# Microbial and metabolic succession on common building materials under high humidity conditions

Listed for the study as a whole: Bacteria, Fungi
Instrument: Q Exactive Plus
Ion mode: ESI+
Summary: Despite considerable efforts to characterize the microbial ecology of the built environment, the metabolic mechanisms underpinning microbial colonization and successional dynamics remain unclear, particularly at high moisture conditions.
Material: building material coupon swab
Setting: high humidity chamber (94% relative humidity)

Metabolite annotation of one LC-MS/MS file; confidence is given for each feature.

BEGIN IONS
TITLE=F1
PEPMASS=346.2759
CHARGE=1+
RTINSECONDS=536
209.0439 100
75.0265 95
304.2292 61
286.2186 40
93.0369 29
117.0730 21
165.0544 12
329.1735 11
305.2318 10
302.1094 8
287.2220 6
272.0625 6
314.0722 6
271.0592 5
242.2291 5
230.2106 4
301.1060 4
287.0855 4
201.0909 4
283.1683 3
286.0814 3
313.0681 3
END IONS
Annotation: Not annotated.

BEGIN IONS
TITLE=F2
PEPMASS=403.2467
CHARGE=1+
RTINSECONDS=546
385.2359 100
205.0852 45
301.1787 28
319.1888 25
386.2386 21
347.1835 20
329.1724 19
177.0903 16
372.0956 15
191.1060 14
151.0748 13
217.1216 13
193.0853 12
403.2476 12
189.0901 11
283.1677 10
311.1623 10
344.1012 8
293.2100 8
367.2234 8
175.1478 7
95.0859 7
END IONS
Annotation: The ion is C24H35O5+. (p = 1.00).
Assigned peaks: m/z 95.0859 C7H11+; m/z 151.0748 C9H11O2+; m/z 175.1478 C13H19+; m/z 177.0903 C11H13O2+; m/z 189.0901 C12H13O2+; m/z 191.1060 C12H15O2+; m/z 193.0853 C11H13O3+; m/z 205.0852 C12H13O3+ loss of C12H22O2; m/z 217.1216 C14H17O2+ loss of C10H18O3; m/z 293.2100 C18H29O3+ loss of C6H6O2; m/z 301.1787 C19H25O3+ loss of C5H10O2; m/z 319.1888 C19H27O4+ loss of C5H8O; m/z 347.1835 C20H27O5+ loss of C4H8; m/z 385.2359 C24H33O4+ loss of H2O; m/z 403.2476 C24H35O5+ precursor

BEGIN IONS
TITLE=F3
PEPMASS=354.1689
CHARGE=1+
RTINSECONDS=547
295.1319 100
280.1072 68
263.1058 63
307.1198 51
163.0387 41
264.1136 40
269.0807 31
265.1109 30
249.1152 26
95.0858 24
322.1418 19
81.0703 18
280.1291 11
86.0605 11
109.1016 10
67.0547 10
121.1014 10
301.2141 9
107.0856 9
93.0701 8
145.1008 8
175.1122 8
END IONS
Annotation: The ion is C21H24NO4+. Class: Aporphines. (p = 1.00).
Assigned peaks: m/z 67.0547 C5H7+; m/z 81.0703 C6H9+; m/z 86.0605 C4H8NO+; m/z 93.0701 C7H9+; m/z 95.0858 C7H11+; m/z 107.0856 C8H11+; m/z 109.1016 C8H13+; m/z 121.1014 C9H13+; m/z 145.1008 C11H13+; m/z 163.0387 C9H7O3+ loss of C12H17NO; m/z 175.1122 C12H15O+ loss of C9H9NO3; m/z 249.1152 C17H15NO+•; m/z 263.1058 C18H15O2+ loss of C3H9NO2; m/z 264.1136 C18H16O2+•; m/z 269.0807 C16H13O4+ loss of C5H11N; m/z 295.1319 C19H19O3+ loss of C2H5NO; m/z 307.1198 C19H17NO3+•

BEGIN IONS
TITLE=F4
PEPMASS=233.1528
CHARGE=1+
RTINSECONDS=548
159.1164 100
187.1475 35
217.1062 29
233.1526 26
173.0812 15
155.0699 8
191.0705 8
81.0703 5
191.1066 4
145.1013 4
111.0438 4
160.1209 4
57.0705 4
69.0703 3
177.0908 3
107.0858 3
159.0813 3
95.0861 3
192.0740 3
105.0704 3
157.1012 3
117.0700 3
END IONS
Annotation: The ion is C15H21O2+. (p = 1.00).
Assigned peaks: m/z 81.0703 C6H9+ loss of C9H12O2; m/z 111.0438 C6H7O2+ loss of C9H14; m/z 145.1013 C11H13+ loss of C4H8O2; m/z 159.1164 C12H15+ loss of C3H6O2; m/z 187.1475 C14H19+ loss of CH2O2; m/z 191.1066 C12H15O2+ loss of C3H6; m/z 233.1526 C15H21O2+ precursor

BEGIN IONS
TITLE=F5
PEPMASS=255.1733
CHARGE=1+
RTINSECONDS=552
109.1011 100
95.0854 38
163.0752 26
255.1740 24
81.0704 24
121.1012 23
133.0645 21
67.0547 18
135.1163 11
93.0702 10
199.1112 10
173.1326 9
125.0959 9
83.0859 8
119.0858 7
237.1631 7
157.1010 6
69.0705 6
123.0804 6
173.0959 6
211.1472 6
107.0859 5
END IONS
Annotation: The ion is C18H23O+. (p = 1.00).
Assigned peaks: m/z 67.0547 C5H7+ loss of C13H16O; m/z 69.0705 C5H9+ loss of C13H14O; m/z 81.0704 C6H9+ loss of C12H14O; m/z 83.0859 C6H11+ loss of C12H12O; m/z 93.0702 C7H9+ loss of C11H14O; m/z 95.0854 C7H11+ loss of C11H12O; m/z 107.0859 C8H11+ loss of C10H12O; m/z 109.1011 C8H13+ loss of C10H10O; m/z 119.0858 C9H11+ loss of C9H12O; m/z 121.1012 C9H13+ loss of C9H10O; m/z 123.0804 C8H11O+ loss of C10H12; m/z 125.0959 C8H13O+ loss of C10H10; m/z 133.0645 C9H9O+ loss of C9H14; m/z 135.1163 C10H15+ loss of C8H8O; m/z 157.1010 C12H13+ loss of C6H10O; m/z 173.0959 C12H13O+ loss of C6H10; m/z 173.1326 C13H17+ loss of C5H6O; m/z 199.1112 C14H15O+ loss of C4H8; m/z 211.1472 C16H19+ loss of C2H4O; m/z 237.1631 C18H21+ loss of H2O; m/z 255.1740 C18H23O+ precursor

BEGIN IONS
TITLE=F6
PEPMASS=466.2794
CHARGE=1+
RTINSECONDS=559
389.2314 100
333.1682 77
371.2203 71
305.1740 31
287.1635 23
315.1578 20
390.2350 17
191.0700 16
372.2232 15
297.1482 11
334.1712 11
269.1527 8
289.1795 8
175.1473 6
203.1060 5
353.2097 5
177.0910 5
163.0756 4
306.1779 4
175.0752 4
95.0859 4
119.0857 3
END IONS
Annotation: Likely formula C25H36O7 ([M+NH4]+, ion C25H40NO7+). (p = 0.98).
Ranked candidates for C25H36O7 [M+NH4]+: COc1cc(O)cc2c1C(=O)OC2CCCCCCCCCC(=O)CCC(C)OC(C)=O (in silico) (0.09); COc1cc(OC(C)=O)cc2c1C(=O)OC2CCCCCCCCCC(=O)CCC(C)O (0.06); other (0.85)
Assigned peaks: m/z 163.0756 C10H11O2+; m/z 175.1473 C13H19+; m/z 177.0910 C11H13O2+; m/z 191.0700 C11H11O3+; m/z 203.1060 C13H15O2+; m/z 287.1635 C18H23O3+ loss of C7H17NO4; m/z 289.1795 C18H25O3+ loss of C7H15NO4; m/z 305.1740 C18H25O4+ loss of C7H15NO3; m/z 333.1682 C19H25O5+ loss of C6H15NO2; m/z 353.2097 C23H29O3+ loss of C2H11NO4; m/z 371.2203 C23H31O4+ loss of C2H9NO3; m/z 389.2314 C23H33O5+ loss of C2H7NO2

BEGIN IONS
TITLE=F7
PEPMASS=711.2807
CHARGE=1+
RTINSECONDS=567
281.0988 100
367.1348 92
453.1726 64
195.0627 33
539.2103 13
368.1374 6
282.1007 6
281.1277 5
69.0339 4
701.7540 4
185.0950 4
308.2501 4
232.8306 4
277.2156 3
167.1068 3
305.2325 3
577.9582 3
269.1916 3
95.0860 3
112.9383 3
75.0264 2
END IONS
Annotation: The ion is C32H48NaO16+. (p = 0.99).
Assigned peaks: m/z 195.0627 C8H12NaO4+; m/z 281.0988 C12H18NaO6+; m/z 367.1348 C16H24NaO8+; m/z 453.1726 C20H30NaO10+

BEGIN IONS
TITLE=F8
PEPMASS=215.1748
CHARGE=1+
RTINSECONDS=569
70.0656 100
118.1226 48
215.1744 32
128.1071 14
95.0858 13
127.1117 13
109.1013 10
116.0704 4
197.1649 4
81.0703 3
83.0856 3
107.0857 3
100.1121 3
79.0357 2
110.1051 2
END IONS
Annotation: The ion is C11H23N2O2+. Class: Carboxylic acids and derivatives. (p = 1.00).
Assigned peaks: m/z 70.0656 C4H8N+ loss of C7H15NO2; m/z 95.0858 C7H11+ loss of C4H12N2O2; m/z 109.1013 C8H13+ loss of C3H10N2O2; m/z 116.0704 C5H10NO2+ loss of C6H13N; m/z 118.1226 C6H16NO+ loss of C5H7NO; m/z 127.1117 C8H15O+ loss of C3H8N2O; m/z 128.1071 C7H14NO+ loss of C4H9NO; m/z 215.1744 C11H23N2O2+ precursor

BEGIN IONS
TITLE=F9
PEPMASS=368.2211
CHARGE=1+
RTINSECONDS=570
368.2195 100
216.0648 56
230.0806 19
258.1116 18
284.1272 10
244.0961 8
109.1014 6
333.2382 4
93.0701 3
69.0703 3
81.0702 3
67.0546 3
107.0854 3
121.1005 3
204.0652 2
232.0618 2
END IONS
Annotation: The ion is C23H30NO3+. (p = 1.00).
Assigned peaks: m/z 67.0546 C5H7+; m/z 69.0703 C5H9+; m/z 81.0702 C6H9+; m/z 93.0701 C7H9+; m/z 107.0854 C8H11+; m/z 109.1014 C8H13+; m/z 121.1005 C9H13+; m/z 204.0652 C11H10NO3+ loss of C12H20; m/z 216.0648 C12H10NO3+ loss of C11H20; m/z 230.0806 C13H12NO3+ loss of C10H18; m/z 244.0961 C14H14NO3+ loss of C9H16; m/z 258.1116 C15H16NO3+ loss of C8H14; m/z 284.1272 C17H18NO3+ loss of C6H12; m/z 368.2195 C23H30NO3+ precursor

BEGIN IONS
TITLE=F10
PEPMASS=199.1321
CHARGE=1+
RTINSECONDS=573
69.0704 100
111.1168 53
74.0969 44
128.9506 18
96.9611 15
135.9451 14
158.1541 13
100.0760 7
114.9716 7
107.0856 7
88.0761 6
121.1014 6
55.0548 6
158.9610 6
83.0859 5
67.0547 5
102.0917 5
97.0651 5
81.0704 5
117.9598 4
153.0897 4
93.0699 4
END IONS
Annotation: The ion is C11H19O3+. (p = 0.99).
Assigned peaks: m/z 55.0548 C4H7+ loss of C7H12O3; m/z 67.0547 C5H7+ loss of C6H12O3; m/z 69.0704 C5H9+ loss of C6H10O3; m/z 81.0704 C6H9+ loss of C5H10O3; m/z 83.0859 C6H11+ loss of C5H8O3; m/z 97.0651 C6H9O+ loss of C5H10O2; m/z 107.0856 C8H11+ loss of C3H8O3; m/z 111.1168 C8H15+ loss of C3H4O3; m/z 121.1014 C9H13+ loss of C2H6O3

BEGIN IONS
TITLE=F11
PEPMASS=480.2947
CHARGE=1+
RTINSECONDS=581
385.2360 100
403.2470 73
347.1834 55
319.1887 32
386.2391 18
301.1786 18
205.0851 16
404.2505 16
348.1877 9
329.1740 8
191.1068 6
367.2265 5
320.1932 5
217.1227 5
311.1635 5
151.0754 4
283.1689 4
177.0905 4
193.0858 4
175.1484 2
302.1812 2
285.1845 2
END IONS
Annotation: Likely formula C26H38O7 ([M+NH4]+, ion C26H42NO7+). (p = 0.98).
Ranked candidates for C26H38O7 [M+NH4]+: COc1cc(OC)c2c(c1)C(CCCCCCCCCC(=O)CCC(C)OC(C)=O)OC2=O (in silico) (0.11); CJ-13, COc1cc(OC)c2c(c1)C(CCCCCCCCCC(CCC(C)=O)OC(C)=O)OC2=O (0.05); other (0.84)
Assigned peaks: m/z 151.0754 C9H11O2+; m/z 191.1068 C12H15O2+; m/z 205.0851 C12H13O3+; m/z 217.1227 C14H17O2+; m/z 301.1786 C19H25O3+ loss of C7H17NO4; m/z 367.2265 C24H31O3+ loss of C2H11NO4; m/z 385.2360 C24H33O4+ loss of C2H9NO3; m/z 403.2470 C24H35O5+ loss of C2H7NO2

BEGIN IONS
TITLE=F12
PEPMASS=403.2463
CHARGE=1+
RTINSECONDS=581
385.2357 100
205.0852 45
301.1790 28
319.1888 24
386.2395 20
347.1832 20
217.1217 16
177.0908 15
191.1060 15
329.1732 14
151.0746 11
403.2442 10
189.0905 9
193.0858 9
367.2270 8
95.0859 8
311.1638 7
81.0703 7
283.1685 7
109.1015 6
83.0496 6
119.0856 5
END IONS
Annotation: The ion is C24H35O5+. (p = 1.00).
Assigned peaks: m/z 81.0703 C6H9+; m/z 83.0496 C5H7O+; m/z 95.0859 C7H11+; m/z 109.1015 C8H13+; m/z 119.0856 C9H11+; m/z 151.0746 C9H11O2+; m/z 177.0908 C11H13O2+; m/z 189.0905 C12H13O2+; m/z 191.1060 C12H15O2+; m/z 193.0858 C11H13O3+; m/z 205.0852 C12H13O3+ loss of C12H22O2; m/z 217.1217 C14H17O2+ loss of C10H18O3; m/z 283.1685 C19H23O2+ loss of C5H12O3; m/z 301.1790 C19H25O3+ loss of C5H10O2; m/z 319.1888 C19H27O4+ loss of C5H8O; m/z 329.1732 C20H25O4+ loss of C4H10O; m/z 367.2270 C24H31O3+ loss of 2 H2O; m/z 385.2357 C24H33O4+ loss of H2O; m/z 403.2442 C24H35O5+ precursor

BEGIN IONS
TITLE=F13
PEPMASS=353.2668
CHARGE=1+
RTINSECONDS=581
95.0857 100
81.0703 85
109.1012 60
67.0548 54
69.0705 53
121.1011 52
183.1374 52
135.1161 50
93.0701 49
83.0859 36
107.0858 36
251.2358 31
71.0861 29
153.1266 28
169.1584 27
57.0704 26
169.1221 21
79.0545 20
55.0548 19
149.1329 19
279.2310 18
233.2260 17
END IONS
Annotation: The ion is C21H37O4+. (p = 1.00).
Assigned peaks: m/z 55.0548 C4H7+; m/z 57.0704 C4H9+; m/z 67.0548 C5H7+; m/z 69.0705 C5H9+; m/z 71.0861 C5H11+; m/z 79.0545 C6H7+; m/z 81.0703 C6H9+; m/z 83.0859 C6H11+; m/z 93.0701 C7H9+; m/z 95.0857 C7H11+; m/z 107.0858 C8H11+; m/z 109.1012 C8H13+; m/z 121.1011 C9H13+; m/z 135.1161 C10H15+; m/z 149.1329 C11H17+; m/z 153.1266 C10H17O+; m/z 169.1221 C10H17O2+ loss of C11H20O2; m/z 169.1584 C11H21O+ loss of C10H16O3; m/z 183.1374 C11H19O2+ loss of C10H18O2; m/z 233.2260 C17H29+ loss of C4H8O4; m/z 251.2358 C17H31O+ loss of C4H6O3; m/z 279.2310 C18H31O2+ loss of C3H6O2

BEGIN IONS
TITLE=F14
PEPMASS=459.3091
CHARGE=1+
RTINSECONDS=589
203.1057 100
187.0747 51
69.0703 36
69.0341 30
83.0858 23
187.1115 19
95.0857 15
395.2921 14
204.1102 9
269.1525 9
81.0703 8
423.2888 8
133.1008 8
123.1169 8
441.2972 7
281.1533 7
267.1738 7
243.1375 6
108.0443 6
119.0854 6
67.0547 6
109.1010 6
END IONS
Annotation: The ion is C28H43O5+. (p = 0.97).
Assigned peaks: m/z 67.0547 C5H7+; m/z 69.0341 C4H5O+; m/z 69.0703 C5H9+; m/z 81.0703 C6H9+; m/z 83.0858 C6H11+; m/z 95.0857 C7H11+; m/z 109.1010 C8H13+; m/z 119.0854 C9H11+; m/z 123.1169 C9H15+; m/z 133.1008 C10H13+; m/z 187.0747 C12H11O2+; m/z 187.1115 C13H15O+; m/z 203.1057 C13H15O2+; m/z 243.1375 C16H19O2+; m/z 267.1738 C19H23O+ loss of C9H20O4; m/z 269.1525 C18H21O2+ loss of C10H22O3; m/z 423.2888 C28H39O3+ loss of 2 H2O

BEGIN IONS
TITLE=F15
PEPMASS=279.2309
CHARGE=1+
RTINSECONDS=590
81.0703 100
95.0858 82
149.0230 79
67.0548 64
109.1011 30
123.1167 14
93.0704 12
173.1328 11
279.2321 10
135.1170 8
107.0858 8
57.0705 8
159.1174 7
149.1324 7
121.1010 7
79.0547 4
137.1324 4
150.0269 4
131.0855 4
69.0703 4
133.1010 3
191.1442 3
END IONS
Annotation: The ion is C18H31O2+. Class: Fatty Acyls. (p = 1.00).
Assigned peaks: m/z 57.0705 C4H9+; m/z 67.0548 C5H7+; m/z 79.0547 C6H7+; m/z 81.0703 C6H9+ loss of C12H22O2; m/z 93.0704 C7H9+ loss of C11H22O2; m/z 95.0858 C7H11+ loss of C11H20O2; m/z 107.0858 C8H11+ loss of C10H20O2; m/z 109.1011 C8H13+ loss of C10H18O2; m/z 121.1010 C9H13+ loss of C9H18O2; m/z 123.1167 C9H15+ loss of C9H16O2; m/z 135.1170 C10H15+ loss of C8H16O2; m/z 137.1324 C10H17+ loss of C8H14O2; m/z 149.1324 C11H17+ loss of C7H14O2; m/z 279.2321 C18H31O2+ precursor

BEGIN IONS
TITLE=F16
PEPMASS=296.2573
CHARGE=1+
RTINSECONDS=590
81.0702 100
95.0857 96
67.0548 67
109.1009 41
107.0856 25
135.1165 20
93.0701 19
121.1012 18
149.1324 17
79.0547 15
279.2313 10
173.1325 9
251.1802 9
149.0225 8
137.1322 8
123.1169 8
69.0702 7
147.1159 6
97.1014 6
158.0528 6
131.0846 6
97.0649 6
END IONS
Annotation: The ion is C18H34NO2+. (p = 1.00).
Assigned peaks: m/z 67.0548 C5H7+; m/z 69.0702 C5H9+; m/z 79.0547 C6H7+; m/z 81.0702 C6H9+; m/z 93.0701 C7H9+; m/z 95.0857 C7H11+; m/z 97.0649 C6H9O+ loss of C12H25NO; m/z 97.1014 C7H13+ loss of C11H21NO2; m/z 107.0856 C8H11+ loss of C10H23NO2; m/z 109.1009 C8H13+ loss of C10H21NO2; m/z 121.1012 C9H13+ loss of C9H21NO2; m/z 123.1169 C9H15+ loss of C9H19NO2; m/z 131.0846 C10H11+ loss of C8H23NO2; m/z 135.1165 C10H15+ loss of C8H19NO2; m/z 137.1322 C10H17+ loss of C8H17NO2; m/z 147.1159 C11H15+ loss of C7H19NO2; m/z 149.1324 C11H17+ loss of C7H17NO2; m/z 279.2313 C18H31O2+ loss of NH3

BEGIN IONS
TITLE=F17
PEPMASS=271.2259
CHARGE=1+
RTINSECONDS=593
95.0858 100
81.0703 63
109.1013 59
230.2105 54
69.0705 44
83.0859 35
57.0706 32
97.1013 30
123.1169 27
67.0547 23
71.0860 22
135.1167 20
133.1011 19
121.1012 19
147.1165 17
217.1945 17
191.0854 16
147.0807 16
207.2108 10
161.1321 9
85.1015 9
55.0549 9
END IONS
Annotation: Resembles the [M+H]+ spectrum of FA 18:2;O (m/z 297.2424); the precursor differs by -C2H2. Likely C16H30O3, observed as [M+H]+. Treat the relationship as a lead only.
Assigned peaks: m/z 55.0549 C4H7+; m/z 57.0706 C4H9+; m/z 67.0547 C5H7+; m/z 69.0705 C5H9+; m/z 71.0860 C5H11+; m/z 81.0703 C6H9+ loss of C10H22O3; m/z 83.0859 C6H11+ loss of C10H20O3; m/z 85.1015 C6H13+ loss of C10H18O3; m/z 95.0858 C7H11+ loss of C9H20O3; m/z 97.1013 C7H13+ loss of C9H18O3; m/z 109.1013 C8H13+ loss of C8H18O3; m/z 121.1012 C9H13+ loss of C7H18O3; m/z 123.1169 C9H15+ loss of C7H16O3; m/z 133.1011 C10H13+ loss of C6H18O3; m/z 135.1167 C10H15+ loss of C6H16O3; m/z 147.1165 C11H15+ loss of C5H16O3; m/z 217.1945 C16H25+ loss of 3 H2O

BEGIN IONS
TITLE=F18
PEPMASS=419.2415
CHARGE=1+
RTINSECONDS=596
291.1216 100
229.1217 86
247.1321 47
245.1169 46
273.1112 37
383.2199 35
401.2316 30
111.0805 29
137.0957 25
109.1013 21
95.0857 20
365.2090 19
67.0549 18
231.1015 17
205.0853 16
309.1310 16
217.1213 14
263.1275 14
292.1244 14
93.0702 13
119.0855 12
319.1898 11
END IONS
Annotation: The ion is C24H35O6+. (p = 0.99).
Assigned peaks: m/z 67.0549 C5H7+; m/z 93.0702 C7H9+; m/z 95.0857 C7H11+; m/z 109.1013 C8H13+; m/z 111.0805 C7H11O+; m/z 119.0855 C9H11+; m/z 137.0957 C9H13O+; m/z 205.0853 C12H13O3+; m/z 217.1213 C14H17O2+; m/z 229.1217 C15H17O2+ loss of C9H18O4; m/z 231.1015 C14H15O3+ loss of C10H20O3; m/z 245.1169 C15H17O3+ loss of C9H18O3; m/z 247.1321 C15H19O3+ loss of C9H16O3; m/z 263.1275 C15H19O4+ loss of C9H16O2; m/z 273.1112 C16H17O4+ loss of C8H18O2; m/z 291.1216 C16H19O5+ loss of C8H16O; m/z 319.1898 C19H27O4+ loss of C5H8O2; m/z 383.2199 C24H31O4+ loss of 2 H2O; m/z 401.2316 C24H33O5+ loss of H2O

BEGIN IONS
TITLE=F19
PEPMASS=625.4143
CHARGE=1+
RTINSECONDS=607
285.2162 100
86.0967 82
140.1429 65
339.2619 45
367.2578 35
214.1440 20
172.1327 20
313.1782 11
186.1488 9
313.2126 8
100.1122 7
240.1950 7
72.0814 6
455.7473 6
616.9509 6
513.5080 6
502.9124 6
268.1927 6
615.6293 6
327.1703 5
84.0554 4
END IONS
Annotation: Likely formula C32H56N4O8 ([M+H]+, ion C32H57N4O8+). Class: Peptidomimetics. (p = 0.90).
Ranked candidates for C32H56N4O8 [M+H]+: Sporidesmolide-III, CC(C)CC1NC(=O)C(C(C)C)NC(=O)C(C(C)C)OC(=O)C(CC(C)C)NC(=O)C(C(C)C)NC(=O)C(C(C)C)OC1=O (0.43); other (0.57)
Assigned peaks: m/z 72.0814 C4H10N+; m/z 84.0554 C3H6N3+; m/z 86.0967 C5H12N+; m/z 100.1122 C6H14N+; m/z 140.1429 C9H18N+; m/z 172.1327 C9H18NO2+; m/z 186.1488 C10H20NO2+; m/z 214.1440 C11H20NO3+; m/z 240.1950 C14H26NO2+; m/z 285.2162 C15H29N2O3+; m/z 313.2126 C16H29N2O4+; m/z 327.1703 C19H23N2O3+; m/z 367.2578 C20H35N2O4+

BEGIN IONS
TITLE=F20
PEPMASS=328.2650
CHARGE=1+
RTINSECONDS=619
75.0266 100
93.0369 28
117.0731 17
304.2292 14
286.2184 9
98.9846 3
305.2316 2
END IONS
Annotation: No confident match or formula.

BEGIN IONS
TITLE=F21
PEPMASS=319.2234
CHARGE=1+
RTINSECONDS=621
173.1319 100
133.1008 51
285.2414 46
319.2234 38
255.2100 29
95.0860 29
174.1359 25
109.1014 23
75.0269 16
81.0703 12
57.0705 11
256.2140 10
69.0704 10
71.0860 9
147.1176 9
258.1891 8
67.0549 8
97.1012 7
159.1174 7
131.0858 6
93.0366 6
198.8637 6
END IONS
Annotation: The ion is C18H32NaO3+. Another ion of the same compound would help confirm this. (p = 0.97).
Assigned peaks: m/z 57.0705 C4H9+; m/z 67.0549 C5H7+; m/z 69.0704 C5H9+; m/z 71.0860 C5H11+; m/z 81.0703 C6H9+; m/z 95.0860 C7H11+; m/z 97.1012 C7H13+; m/z 109.1014 C8H13+; m/z 131.0858 C10H11+ loss of C8H21NaO3; m/z 133.1008 C10H13+ loss of C8H19NaO3; m/z 147.1176 C11H15+ loss of C7H17NaO3; m/z 159.1174 C12H15+ loss of C6H17NaO3; m/z 173.1319 C13H17+ loss of C5H15NaO3; m/z 319.2234 C18H32NaO3+ precursor

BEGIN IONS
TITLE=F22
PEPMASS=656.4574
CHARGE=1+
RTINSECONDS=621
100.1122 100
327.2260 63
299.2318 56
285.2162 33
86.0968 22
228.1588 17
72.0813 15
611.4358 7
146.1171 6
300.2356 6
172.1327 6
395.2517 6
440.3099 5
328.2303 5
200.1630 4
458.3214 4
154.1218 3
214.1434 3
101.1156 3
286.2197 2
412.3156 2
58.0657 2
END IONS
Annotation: Likely formula C33H58N4O8 ([M+NH4]+, ion C33H62N5O8+). Class: Peptidomimetics. (p = 0.98).
Ranked candidates for C33H58N4O8 [M+NH4]+: CC(C)CC1NC(=O)C(C(C)C)NC(=O)CC(C)COC(=O)C(CC(C)C)N(C)C(=O)C(C(C)C)NC(=O)C(C(C)C)OC1=O (0.16); Sporidesmolide-I, CC(C)CC1N=C(O)C(C(C)C)N=C(O)C(C(C)C)OC(=O)C(CC(C)C)N(C)C(=O)C(C(C)C)N=C(O)C(C(C)C)OC1=O (0.07); other (0.77)
Assigned peaks: m/z 72.0813 C4H10N+; m/z 86.0968 C5H12N+; m/z 100.1122 C6H14N+; m/z 146.1171 C7H16NO2+; m/z 172.1327 C9H18NO2+; m/z 228.1588 C12H22NO3+; m/z 285.2162 C15H29N2O3+; m/z 299.2318 C16H31N2O3+; m/z 327.2260 C15H29N5O3+•; m/z 440.3099 C23H42N3O5+; m/z 611.4358 C32H59N4O7+ loss of CH3NO

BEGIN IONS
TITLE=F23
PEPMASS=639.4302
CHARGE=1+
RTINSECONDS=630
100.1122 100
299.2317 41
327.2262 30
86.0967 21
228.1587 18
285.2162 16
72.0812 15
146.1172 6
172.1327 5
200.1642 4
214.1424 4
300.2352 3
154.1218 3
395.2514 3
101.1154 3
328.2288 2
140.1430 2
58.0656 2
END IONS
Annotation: The ion is C33H59N4O8+. Class: Peptidomimetics. (p = 1.00).
Assigned peaks: m/z 72.0812 C4H10N+; m/z 86.0967 C5H12N+; m/z 100.1122 C6H14N+; m/z 146.1172 C7H16NO2+; m/z 172.1327 C9H18NO2+; m/z 228.1587 C12H22NO3+; m/z 285.2162 C15H29N2O3+; m/z 299.2317 C16H31N2O3+; m/z 327.2262 C17H31N2O4+

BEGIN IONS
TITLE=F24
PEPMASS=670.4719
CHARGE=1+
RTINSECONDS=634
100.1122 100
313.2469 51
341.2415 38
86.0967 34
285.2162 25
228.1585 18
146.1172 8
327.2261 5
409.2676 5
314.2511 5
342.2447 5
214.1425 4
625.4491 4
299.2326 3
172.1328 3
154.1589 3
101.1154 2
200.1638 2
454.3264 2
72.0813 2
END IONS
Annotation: Likely formula C34H60N4O8 ([M+NH4]+, ion C34H64N5O8+). Class: Peptidomimetics. (p = 0.99).
Ranked candidates for C34H60N4O8 [M+NH4]+: Sporidesmolide II, CCC(C)C1N=C(O)C(C(C)C)OC(=O)C(CC(C)C)N(C)C(=O)C(C(C)C)N=C(O)C(C(C)C)OC(=O)C(CC(C)C)N=C1O (0.26); other (0.74)
Assigned peaks: m/z 86.0967 C5H12N+; m/z 100.1122 C6H14N+; m/z 146.1172 C7H16NO2+; m/z 228.1585 C12H22NO3+; m/z 285.2162 C15H29N2O3+; m/z 341.2415 C16H31N5O3+•

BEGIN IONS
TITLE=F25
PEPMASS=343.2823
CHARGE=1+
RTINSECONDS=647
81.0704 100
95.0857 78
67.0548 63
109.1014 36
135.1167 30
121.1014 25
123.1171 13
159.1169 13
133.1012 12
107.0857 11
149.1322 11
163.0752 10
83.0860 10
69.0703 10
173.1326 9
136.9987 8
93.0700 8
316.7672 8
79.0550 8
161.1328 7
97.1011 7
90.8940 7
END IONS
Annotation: Likely formula C20H38O4 ([M+H]+, ion C20H39O4+). (p = 0.72).
Assigned peaks: m/z 67.0548 C5H7+; m/z 69.0703 C5H9+; m/z 79.0550 C6H7+; m/z 81.0704 C6H9+; m/z 83.0860 C6H11+; m/z 93.0700 C7H9+; m/z 95.0857 C7H11+; m/z 97.1011 C7H13+; m/z 107.0857 C8H11+; m/z 109.1014 C8H13+; m/z 121.1014 C9H13+; m/z 123.1171 C9H15+; m/z 133.1012 C10H13+; m/z 135.1167 C10H15+; m/z 149.1322 C11H17+ loss of C9H22O4; m/z 159.1169 C12H15+ loss of C8H24O4; m/z 161.1328 C12H17+ loss of C8H22O4; m/z 173.1326 C13H17+ loss of C7H22O4
